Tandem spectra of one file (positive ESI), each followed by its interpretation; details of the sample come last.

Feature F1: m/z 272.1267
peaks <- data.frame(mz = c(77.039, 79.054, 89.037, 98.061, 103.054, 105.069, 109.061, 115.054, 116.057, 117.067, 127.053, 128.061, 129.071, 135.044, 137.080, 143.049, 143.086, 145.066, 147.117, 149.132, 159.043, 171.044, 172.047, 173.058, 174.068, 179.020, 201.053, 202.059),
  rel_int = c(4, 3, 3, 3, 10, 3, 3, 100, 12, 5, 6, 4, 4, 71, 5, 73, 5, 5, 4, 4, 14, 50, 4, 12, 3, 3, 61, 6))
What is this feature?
Level 2: Piperyline | C16H17NO3 | [M+H]+ | O=C(C=CC=Cc1ccc2c(c1)OCO2)N1CCCC1 Stereochemistry is not determined. (Organoheterocyclic compounds > Benzodioxoles). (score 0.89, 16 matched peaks). tR 5.4 min.
Peaks: m/z 103.054 C8H7+; m/z 115.054 C9H7+; m/z 135.044 C8H7O2+; m/z 143.049 C10H7O+; m/z 159.043 C10H7O2+; m/z 171.044 C11H7O2+; m/z 201.053 C12H9O3+ from *C(=O)C=CC=Cc1ccc2c(c1)OCO2

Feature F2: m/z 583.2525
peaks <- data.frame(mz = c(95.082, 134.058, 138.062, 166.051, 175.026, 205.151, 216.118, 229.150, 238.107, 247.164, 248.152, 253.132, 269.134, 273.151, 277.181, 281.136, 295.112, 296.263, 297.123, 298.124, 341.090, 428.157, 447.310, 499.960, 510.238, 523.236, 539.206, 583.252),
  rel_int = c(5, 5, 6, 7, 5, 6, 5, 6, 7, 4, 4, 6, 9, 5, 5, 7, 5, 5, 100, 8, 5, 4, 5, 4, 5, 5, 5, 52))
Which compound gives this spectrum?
Ion C33H35N4O6+, likely [M+H]+ of C33H34N4O6; structure open. tR 5.4 min.
Peaks: m/z 238.107 C12H16NO4+; m/z 247.164 C11H23N2O4+; m/z 253.132 C16H17N2O+; m/z 297.123 C17H17N2O3+; m/z 341.090 C21H13N2O3+; m/z 510.238 C31H32N3O4+ (loss of C2H3NO2); m/z 583.252 C33H35N4O6+ (precursor)

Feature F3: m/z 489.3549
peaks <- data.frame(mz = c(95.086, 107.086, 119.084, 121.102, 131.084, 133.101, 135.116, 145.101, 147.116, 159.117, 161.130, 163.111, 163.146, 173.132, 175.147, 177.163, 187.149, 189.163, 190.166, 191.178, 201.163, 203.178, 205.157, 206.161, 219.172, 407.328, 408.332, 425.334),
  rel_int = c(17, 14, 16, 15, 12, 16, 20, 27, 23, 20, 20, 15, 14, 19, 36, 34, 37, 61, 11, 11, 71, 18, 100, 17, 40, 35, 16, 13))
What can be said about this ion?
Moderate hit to euscaphic acid, CC1CCC2(C(=O)O)CCC3(C)C(=CCC4C5(C)CC(O)C(O)C(C)(C)C5CCC43C)C2C1(C)O; C30H48O5 as [M+H]+. The formula is firmer than the structure. The spectrum does not separate it from arjunic acid (CC1(C)CCC2(C(=O)O)CCC3(C)C(=CCC4C5(C)CC(O)C(O)C(C)(C)C5CCC43C)C2C1O). Compound class: Lipids and lipid-like molecules / Prenol lipids. tR 5.7 min.
Peaks: m/z 107.086 C8H11+; m/z 119.084 C9H11+; m/z 131.084 C10H11+; m/z 133.101 C10H13+; m/z 135.116 C10H15+; m/z 145.101 C11H13+; m/z 147.116 C11H15+; m/z 159.117 C12H15+; m/z 163.111 C11H15O+; m/z 173.132 C13H17+; m/z 175.147 C13H19+; m/z 177.163 C13H21+; m/z 189.163 C14H21+; m/z 201.163 C15H21+; m/z 205.157 C14H21O+; m/z 407.328 C29H43O+ (loss of CH6O4)

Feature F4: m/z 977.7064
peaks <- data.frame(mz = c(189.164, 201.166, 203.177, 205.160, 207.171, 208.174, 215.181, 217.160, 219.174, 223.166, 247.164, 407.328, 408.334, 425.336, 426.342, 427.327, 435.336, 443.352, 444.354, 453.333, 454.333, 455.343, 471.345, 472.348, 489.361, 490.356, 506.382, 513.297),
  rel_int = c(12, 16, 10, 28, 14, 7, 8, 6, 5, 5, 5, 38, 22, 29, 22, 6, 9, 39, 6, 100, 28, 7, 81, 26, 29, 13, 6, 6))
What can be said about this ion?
Composition C60H97O10+; not identified further. Class: Prenol lipids. tR 5.7 min.
Peaks: m/z 219.174 C15H23O+; m/z 407.328 C29H43O+; m/z 443.352 C29H47O3+; m/z 453.333 C30H45O3+; m/z 471.345 C30H47O4+; m/z 490.356 C37H46+•; m/z 513.297 C34H41O4+

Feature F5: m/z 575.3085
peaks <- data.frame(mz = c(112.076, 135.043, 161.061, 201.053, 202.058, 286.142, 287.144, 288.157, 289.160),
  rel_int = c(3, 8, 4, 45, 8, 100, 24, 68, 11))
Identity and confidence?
Composition C34H43N2O6+; not identified further. Class: Benzodioxoles. tR 5.8 min.
Peaks: m/z 135.043 C8H7O2+; m/z 201.053 C12H9O3+; m/z 286.142 C17H20NO3+

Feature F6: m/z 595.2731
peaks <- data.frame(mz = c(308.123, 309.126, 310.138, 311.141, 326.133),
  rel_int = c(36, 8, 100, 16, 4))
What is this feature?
Ion C34H40N2NaO6+, likely [M+Na]+ of C34H40N2O6; structure open. Class: Benzodioxoles. Another ion of the same compound would help confirm this. tR 5.9 min.

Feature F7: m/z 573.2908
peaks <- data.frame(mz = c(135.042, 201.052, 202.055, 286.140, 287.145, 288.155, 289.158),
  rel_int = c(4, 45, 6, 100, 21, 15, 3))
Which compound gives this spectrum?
Composition C34H41N2O6+; not identified further. Class: Benzodioxoles. tR 5.9 min.
Peaks: m/z 286.140 C14H22O6+•

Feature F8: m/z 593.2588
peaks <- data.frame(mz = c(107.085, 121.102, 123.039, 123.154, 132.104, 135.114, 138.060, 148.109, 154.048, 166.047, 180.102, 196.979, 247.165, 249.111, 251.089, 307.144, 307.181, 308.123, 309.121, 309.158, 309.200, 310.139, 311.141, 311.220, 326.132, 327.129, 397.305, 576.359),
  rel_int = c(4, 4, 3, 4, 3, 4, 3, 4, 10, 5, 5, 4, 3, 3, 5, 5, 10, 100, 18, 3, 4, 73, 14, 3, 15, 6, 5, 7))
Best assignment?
Composition C34H38N2NaO6+; not identified further. Another ion of the same compound would help confirm this. tR 5.9 min.
Peaks: m/z 154.048 C7H8NO3+; m/z 166.047 C6H9NNaO3+; m/z 180.102 C10H14NO2+; m/z 196.979 C4H2N2NaO6+; m/z 251.089 C11H16NaO5+; m/z 308.123 C17H19NNaO3+

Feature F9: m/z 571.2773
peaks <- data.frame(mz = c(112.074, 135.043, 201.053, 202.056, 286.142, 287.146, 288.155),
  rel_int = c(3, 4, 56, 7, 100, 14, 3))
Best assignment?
Composition C34H39N2O6+; not identified further. Class: Benzodioxoles. tR 5.9 min.
Peaks: m/z 135.043 C8H7O2+; m/z 201.053 C12H9O3+; m/z 286.142 C17H20NO3+

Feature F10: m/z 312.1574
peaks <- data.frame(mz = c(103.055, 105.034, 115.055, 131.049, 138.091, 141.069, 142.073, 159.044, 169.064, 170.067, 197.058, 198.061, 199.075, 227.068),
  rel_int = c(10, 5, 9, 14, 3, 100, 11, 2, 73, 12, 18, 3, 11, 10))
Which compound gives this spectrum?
Composition C19H22NO3+; not identified further. Class: Benzodioxoles. tR 6.3 min.
Peaks: m/z 103.055 C8H7+; m/z 105.034 C7H5O+; m/z 115.055 C9H7+; m/z 131.049 C9H7O+; m/z 141.069 C11H9+; m/z 169.064 C12H9O+; m/z 197.058 C13H9O2+; m/z 199.075 C13H11O2+

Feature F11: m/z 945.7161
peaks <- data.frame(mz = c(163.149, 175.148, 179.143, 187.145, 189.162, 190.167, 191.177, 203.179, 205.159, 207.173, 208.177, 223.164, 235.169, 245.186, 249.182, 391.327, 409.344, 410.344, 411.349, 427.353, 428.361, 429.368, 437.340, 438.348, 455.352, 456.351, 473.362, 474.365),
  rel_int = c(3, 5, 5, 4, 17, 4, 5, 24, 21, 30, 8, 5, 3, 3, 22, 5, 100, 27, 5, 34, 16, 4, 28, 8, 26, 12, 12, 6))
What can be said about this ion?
Composition C60H97O8+; not identified further. Class: Prenol lipids. tR 7.0 min.
Peaks: m/z 175.148 C13H19+; m/z 179.143 C12H19O+; m/z 203.179 C15H23+; m/z 205.159 C14H21O+; m/z 207.173 C14H23O+; m/z 409.344 C29H45O+; m/z 437.340 C30H45O2+; m/z 455.352 C30H47O3+; m/z 473.362 C30H49O4+
Chance of each structure for C30H48O4 [2M+H]+: Maslinic acid, CC1(C)CCC2(C(=O)O)CCC3(C)C(=CCC4C5(C)CC(O)C(O)C(C)(C)C5CCC43C)C2C1, p=0.30; Corosolic acid, CC1CCC2(C(=O)O)CCC3(C)C(=CCC4C5(C)CC(O)C(O)C(C)(C)C5CCC43C)C2C1C, p=0.24; something else, p=0.46

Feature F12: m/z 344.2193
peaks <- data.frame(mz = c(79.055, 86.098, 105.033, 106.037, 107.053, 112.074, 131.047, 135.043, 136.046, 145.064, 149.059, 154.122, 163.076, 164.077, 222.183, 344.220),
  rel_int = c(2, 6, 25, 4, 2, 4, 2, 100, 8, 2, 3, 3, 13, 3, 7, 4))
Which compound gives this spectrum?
Composition C21H30NO3+; not identified further. Class: Benzodioxoles. tR 7.2 min.
Peaks: m/z 105.033 C7H5O+; m/z 135.043 C8H7O2+; m/z 344.220 C21H30NO3+ (precursor)

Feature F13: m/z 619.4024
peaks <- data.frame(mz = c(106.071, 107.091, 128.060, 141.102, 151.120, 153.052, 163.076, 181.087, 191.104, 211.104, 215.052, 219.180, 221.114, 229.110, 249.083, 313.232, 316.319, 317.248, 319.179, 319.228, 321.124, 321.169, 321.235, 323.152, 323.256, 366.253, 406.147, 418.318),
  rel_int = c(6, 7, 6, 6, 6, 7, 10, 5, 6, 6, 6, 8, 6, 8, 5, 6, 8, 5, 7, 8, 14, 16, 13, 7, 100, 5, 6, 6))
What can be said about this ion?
Unassigned. tR 7.6 min.

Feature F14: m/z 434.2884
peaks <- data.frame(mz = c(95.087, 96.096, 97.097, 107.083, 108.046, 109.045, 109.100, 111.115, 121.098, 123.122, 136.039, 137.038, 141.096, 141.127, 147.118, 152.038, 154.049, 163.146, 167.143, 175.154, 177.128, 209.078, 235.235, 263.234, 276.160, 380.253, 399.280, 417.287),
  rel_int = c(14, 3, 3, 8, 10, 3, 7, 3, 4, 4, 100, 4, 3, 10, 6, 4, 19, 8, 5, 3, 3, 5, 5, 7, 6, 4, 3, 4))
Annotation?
Composition C25H40NO5+; not identified further. tR 7.7 min.
Peaks: m/z 109.100 C8H13+; m/z 136.039 C7H6NO2+; m/z 141.127 C9H17O+; m/z 154.049 C7H8NO3+; m/z 167.143 C11H19O+; m/z 276.160 C16H22NO3+
Chance of each structure: 3-Nitrobenzyl 3-oxooctadecanoate, CCCCCCCCCCCCCCCC(=O)CC(=O)OCc1cccc([N+](=O)[O-])c1 as [M+H]+, p=0.15; CC(=CCCC(C=O)=CCC(O)C1=CC(=O)OC1O)CCC1=C(C)CCCC1(C)C as [M+NH4]+, p=0.07; something else, p=0.78

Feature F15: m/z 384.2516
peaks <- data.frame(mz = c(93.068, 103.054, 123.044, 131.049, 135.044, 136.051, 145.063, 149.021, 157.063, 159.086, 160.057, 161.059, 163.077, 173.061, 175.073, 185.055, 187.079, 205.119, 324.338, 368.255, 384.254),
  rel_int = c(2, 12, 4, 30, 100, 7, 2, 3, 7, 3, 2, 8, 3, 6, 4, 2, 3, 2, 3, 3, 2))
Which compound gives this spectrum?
[M+H]+, C24H33NO3, C(C=CC=CC(=O)NCC(C)C)CCCCCC=Cc1ccc2c(c1)OCO2, guineensine [level 2] Chain, branch and double-bond positions are not determined. Belongs to Benzodioxoles. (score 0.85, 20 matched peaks). tR 7.9 min.
Peaks: m/z 103.054 C8H7+; m/z 123.044 C7H7O2+; m/z 131.049 C9H7O+; m/z 135.044 C8H7O2+; m/z 157.063 C11H9O+; m/z 161.059 C10H9O2+; m/z 384.254 C24H34NO3+ (precursor)

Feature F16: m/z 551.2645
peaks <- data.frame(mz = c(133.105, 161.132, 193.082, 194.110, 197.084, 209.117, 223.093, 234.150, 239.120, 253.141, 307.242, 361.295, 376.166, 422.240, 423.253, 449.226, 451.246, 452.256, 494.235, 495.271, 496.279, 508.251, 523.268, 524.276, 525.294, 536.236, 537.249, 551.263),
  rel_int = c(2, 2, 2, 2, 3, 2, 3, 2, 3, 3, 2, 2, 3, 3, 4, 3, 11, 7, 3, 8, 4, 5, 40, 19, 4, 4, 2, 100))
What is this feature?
Unknown. tR 7.9 min.

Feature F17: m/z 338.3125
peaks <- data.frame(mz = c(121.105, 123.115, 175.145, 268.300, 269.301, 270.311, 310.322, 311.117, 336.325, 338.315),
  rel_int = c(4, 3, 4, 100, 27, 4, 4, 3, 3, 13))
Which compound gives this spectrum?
No annotation. tR 7.9 min.

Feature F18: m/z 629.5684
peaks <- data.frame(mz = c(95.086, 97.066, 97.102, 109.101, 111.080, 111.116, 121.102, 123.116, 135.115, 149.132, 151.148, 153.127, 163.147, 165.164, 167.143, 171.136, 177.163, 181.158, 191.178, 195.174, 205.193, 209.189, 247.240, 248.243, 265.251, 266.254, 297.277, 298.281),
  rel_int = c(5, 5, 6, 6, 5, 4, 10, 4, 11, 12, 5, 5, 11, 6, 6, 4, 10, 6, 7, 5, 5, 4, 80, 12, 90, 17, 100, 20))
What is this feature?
Composition C38H77O6+; not identified further. Class: Fatty Acyls. tR 8.6 min.
Peaks: m/z 95.086 C7H11+; m/z 109.101 C8H13+; m/z 111.080 C7H11O+; m/z 121.102 C9H13+; m/z 123.116 C9H15+; m/z 149.132 C11H17+; m/z 151.148 C11H19+; m/z 153.127 C10H17O+; m/z 165.164 C12H21+; m/z 167.143 C11H19O+; m/z 177.163 C13H21+; m/z 181.158 C12H21O+; m/z 191.178 C14H23+; m/z 195.174 C13H23O+; m/z 209.189 C14H25O+; m/z 265.251 C18H33O+; m/z 297.277 C19H37O2+

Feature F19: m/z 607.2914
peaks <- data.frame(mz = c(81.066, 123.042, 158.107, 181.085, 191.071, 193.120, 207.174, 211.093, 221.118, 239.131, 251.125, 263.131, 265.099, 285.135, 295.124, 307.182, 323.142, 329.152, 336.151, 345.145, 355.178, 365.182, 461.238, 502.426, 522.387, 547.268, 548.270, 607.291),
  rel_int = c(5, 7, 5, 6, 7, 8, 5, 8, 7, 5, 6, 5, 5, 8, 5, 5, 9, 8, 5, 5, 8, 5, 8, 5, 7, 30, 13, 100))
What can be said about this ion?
No confident match or formula. tR 9.5 min.

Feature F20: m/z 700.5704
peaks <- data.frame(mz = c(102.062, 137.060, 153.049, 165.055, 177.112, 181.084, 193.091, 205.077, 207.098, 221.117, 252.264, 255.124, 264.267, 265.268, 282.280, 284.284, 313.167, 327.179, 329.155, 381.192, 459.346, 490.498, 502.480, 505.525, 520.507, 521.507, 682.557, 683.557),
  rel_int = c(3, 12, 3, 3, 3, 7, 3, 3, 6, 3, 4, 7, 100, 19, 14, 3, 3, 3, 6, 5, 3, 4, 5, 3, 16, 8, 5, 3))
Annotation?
Fragments are those of a hexosylceramide. Mass fits HexCer 18:1;O2/16:0, C40H77NO8, as [M+H]+. Double-bond positions are not determined. tR 10.8 min.
Peaks: m/z 137.060 C8H9O2+; m/z 264.267 C18H34N+; m/z 490.498 C33H64NO+; m/z 502.480 C30H64NO4+; m/z 520.507 C34H66NO2+; m/z 521.507 C38H65+; m/z 682.557 C40H76NO7+ (loss of H2O)

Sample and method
Listed for the study as a whole: Homo sapiens, Bacteria
MS platform: Orbitrap Fusion
Study design: Fecal samples from patients with ulcerative colitis of varying endoscopic severity were profiled by metabolomics and TMT metaproteomics. The design compares severity groups (UC 1 to 5) based on clinical endoscopic scores.
Preparation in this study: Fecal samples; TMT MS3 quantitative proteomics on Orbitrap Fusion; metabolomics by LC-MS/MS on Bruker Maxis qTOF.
Dataset: UC Severity Multiomics MSV000082094
